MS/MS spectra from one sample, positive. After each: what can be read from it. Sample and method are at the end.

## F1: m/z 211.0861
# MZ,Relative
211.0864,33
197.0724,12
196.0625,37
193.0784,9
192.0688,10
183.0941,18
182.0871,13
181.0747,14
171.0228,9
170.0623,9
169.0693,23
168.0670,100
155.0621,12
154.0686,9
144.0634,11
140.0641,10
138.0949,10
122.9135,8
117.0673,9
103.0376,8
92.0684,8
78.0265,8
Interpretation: Likely formula C13H10N2O ([M+H]+, ion C13H11N2O+). (p = 0.91). tR 2.6 min.
Ranked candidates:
Pyocyanin, C[n+]1c2ccccc2nc2c([O-])cccc21 as [M+H]+: 0.25
C[n+]1c2ccccc2nc2cc(O)ccc21 as [M]+: 0.19
1-Methoxyphenazine, COc1cccc2nc3ccccc3nc12 as [M+H]+: 0.15
something else: 0.41

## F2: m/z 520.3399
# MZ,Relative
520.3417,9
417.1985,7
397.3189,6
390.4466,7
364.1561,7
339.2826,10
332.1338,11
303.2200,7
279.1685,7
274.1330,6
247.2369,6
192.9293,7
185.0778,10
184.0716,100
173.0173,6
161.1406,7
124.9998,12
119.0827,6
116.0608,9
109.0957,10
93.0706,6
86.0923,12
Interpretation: Assigned ions: 124.9998 C2H6O4P+, 93.0706 C7H9+. The ion is C26H51NO7P+. Likely class: Glycerophospholipids. (p = 0.99). tR 6.1 min.

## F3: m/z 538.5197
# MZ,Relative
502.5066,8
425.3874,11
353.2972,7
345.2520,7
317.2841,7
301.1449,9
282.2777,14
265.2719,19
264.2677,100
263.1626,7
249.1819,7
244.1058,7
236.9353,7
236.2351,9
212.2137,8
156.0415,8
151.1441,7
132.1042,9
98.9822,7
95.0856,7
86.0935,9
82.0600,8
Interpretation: Fragments: 282.2777 C18H36NO+, 264.2677 C18H34N+, 95.0856 C7H11+. [M+H]+ of Cer 18:1;O2/16:0, C34H67NO3 (rule-based lipid annotation). Double-bond positions are not determined. tR 6.9 min.

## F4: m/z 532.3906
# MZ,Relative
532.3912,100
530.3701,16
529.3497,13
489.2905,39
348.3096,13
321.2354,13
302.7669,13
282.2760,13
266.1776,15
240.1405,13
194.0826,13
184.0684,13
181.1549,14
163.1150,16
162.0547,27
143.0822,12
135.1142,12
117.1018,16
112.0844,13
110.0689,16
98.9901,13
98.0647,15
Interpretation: Unknown. tR 8.0 min.

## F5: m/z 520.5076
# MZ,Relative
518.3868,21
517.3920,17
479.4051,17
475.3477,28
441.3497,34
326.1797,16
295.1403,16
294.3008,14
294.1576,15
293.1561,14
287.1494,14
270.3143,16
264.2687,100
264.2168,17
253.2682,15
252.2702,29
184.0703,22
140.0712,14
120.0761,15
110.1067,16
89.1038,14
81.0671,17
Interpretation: Peaks explained: 270.3143 C18H40N+, 264.2687 C18H34N+, 140.0712 C7H10NO2+. Fragments are those of a ceramide. Mass fits Cer 18:1;O2/16:0, C34H67NO3, as [M+H-H2O]+. Double-bond positions are not determined. tR 9.2 min.

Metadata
Species named by the depositors: Pseudomonas aeruginosa group
MS platform: maXis
Sample: health: cystic fibrosis; material: sputum culture in artificial CF medium; setting: pH 6
Title: WinCF pH Experiments
